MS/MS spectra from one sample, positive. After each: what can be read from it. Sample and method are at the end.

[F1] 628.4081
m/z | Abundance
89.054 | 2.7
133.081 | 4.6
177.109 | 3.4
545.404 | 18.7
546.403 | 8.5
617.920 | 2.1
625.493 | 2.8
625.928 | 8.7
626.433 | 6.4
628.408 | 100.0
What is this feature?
No confident match or formula. It comes off at 5.5 min.

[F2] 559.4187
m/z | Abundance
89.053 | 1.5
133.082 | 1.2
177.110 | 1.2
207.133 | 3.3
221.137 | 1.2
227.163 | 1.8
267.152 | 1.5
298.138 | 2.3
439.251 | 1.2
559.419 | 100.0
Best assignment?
C29H60NaO8+; most likely C29H60O8 as [M+Na]+. No structure assigned. Likely class: Organooxygen compounds. Another ion of the same compound would help confirm this. It comes off at 5.5 min.

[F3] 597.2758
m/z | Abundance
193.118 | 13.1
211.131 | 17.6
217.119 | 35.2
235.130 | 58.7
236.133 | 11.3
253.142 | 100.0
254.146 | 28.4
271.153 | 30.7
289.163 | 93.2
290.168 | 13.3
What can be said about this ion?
C26H45O15+; most likely C26H44O15 as [M+H]+. No structure assigned. Likely class: Fatty Acyls. It comes off at 2.6 min.
Peaks:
- 289.163 C14H25O6+
- 271.153 C14H23O5+
- 253.142 C14H21O4+
- 235.130 C14H19O3+
- 217.119 C14H17O2+
- 211.131 C12H19O3+

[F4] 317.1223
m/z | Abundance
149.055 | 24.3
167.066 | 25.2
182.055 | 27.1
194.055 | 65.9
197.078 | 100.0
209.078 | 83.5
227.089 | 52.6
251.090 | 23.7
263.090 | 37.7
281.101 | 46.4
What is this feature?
C14H21O8+; most likely C14H20O8 as [M+H]+. No structure assigned. It comes off at 2.3 min.
Peaks:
- 281.101 C14H17O6+ loss of 2 H2O
- 263.090 C14H15O5+ loss of 3 H2O
- 251.090 C13H15O5+ loss of CH6O3
- 227.089 C11H15O5+ loss of C3H6O3
- 209.078 C11H13O4+ loss of C3H8O4
- 197.078 C10H13O4+ loss of C4H8O4

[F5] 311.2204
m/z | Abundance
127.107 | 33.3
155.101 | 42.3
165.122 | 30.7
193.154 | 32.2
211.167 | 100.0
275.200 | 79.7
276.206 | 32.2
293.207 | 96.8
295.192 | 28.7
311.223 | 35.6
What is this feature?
The ion is C18H31O4+. It comes off at 3.2 min.
Peaks:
- 311.223 C18H31O4+ (precursor)
- 295.192 C17H27O4+ loss of CH4
- 293.207 C18H29O3+ loss of H2O
- 275.200 C18H27O2+ loss of 2 H2O
- 211.167 C13H23O2+ loss of C5H8O2

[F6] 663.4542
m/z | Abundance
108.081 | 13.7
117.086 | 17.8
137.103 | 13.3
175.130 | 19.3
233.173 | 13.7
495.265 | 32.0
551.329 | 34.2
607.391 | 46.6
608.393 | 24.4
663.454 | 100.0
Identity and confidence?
C42H63O4P, [M+H]+: Tris(2,4-di-tert-butylphenyl)phosphate or an isomer (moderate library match). CC(C)(C)c1ccc(OP(=O)(Oc2ccc(C(C)(C)C)cc2C(C)(C)C)Oc2ccc(C(C)(C)C)cc2C(C)(C)C)c(C(C)(C)C)c1. Class: Organic phosphoric acids and derivatives. It comes off at 6.4 min.
Peaks:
- 663.454 C42H64O4P+ (precursor)
- 607.391 C38H56O4P+ loss of C4H8
- 551.329 C34H48O4P+ loss of C8H16
- 495.265 C30H40O4P+ loss of C12H24

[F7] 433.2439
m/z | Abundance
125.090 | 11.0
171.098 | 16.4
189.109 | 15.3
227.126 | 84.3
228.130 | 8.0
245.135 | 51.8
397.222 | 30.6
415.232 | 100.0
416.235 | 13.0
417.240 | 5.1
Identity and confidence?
Best ion formula, uncertain: C21H37O9+. It comes off at 3.5 min.
Peaks:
- 415.232 C21H35O8+ loss of H2O
- 397.222 C21H33O7+ loss of 2 H2O
- 245.135 C12H21O5+ loss of C9H16O4
- 227.126 C12H19O4+

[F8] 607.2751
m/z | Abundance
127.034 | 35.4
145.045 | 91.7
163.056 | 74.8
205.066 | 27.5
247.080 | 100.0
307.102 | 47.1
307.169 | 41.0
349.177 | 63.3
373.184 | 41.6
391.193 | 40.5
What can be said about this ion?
C31H43O12+; most likely C31H42O12 as [M+H]+. No structure assigned. It comes off at 3.2 min.
Peaks:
- 391.193 C18H31O9+
- 373.184 C18H29O8+
- 349.177 C23H25O3+
- 307.169 C21H23O2+
- 307.102 C12H19O9+
- 247.080 C10H15O7+

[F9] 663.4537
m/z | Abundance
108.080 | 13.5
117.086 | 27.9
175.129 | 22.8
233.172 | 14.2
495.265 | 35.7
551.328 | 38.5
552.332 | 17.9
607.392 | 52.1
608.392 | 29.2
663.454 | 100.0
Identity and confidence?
Tentative: Tris(2,4-di-tert-butylphenyl)phosphate (C42H63O4P, [M+H]+), CC(C)(C)c1ccc(OP(=O)(Oc2ccc(C(C)(C)C)cc2C(C)(C)C)Oc2ccc(C(C)(C)C)cc2C(C)(C)C)c(C(C)(C)C)c1, or a close isomer. (Organic phosphoric acids and derivatives). It comes off at 6.4 min.
Peaks:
- 663.454 C42H64O4P+ (precursor)
- 607.392 C38H56O4P+ loss of C4H8
- 551.328 C34H48O4P+ loss of C8H16
- 495.265 C30H40O4P+ loss of C12H24

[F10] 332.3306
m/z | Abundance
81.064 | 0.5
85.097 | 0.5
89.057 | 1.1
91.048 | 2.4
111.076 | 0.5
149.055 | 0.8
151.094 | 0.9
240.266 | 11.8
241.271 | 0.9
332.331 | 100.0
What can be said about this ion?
[M]+ of C23H42N: Benzyl-dimethyl-tetradecylammonium, CCCCCCCCCCCCCC[N+](C)(C)Cc1ccccc1, or an isomer much like it. Likely class: Benzene and substituted derivatives. It comes off at 5.1 min.
Chance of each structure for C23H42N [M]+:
- Benzyl-dimethyl-tetradecylammonium, CCCCCCCCCCCCCC[N+](C)(C)Cc1ccccc1 (0.94)
- other (0.06)
Peaks:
- 332.331 C23H42N+ (precursor)
- 240.266 C16H34N+ loss of C7H8

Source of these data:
Sample origin: Homo sapiens
Instrument: maXis
Material: skin
Clinical group: healthy
Study: DrugMetabolism
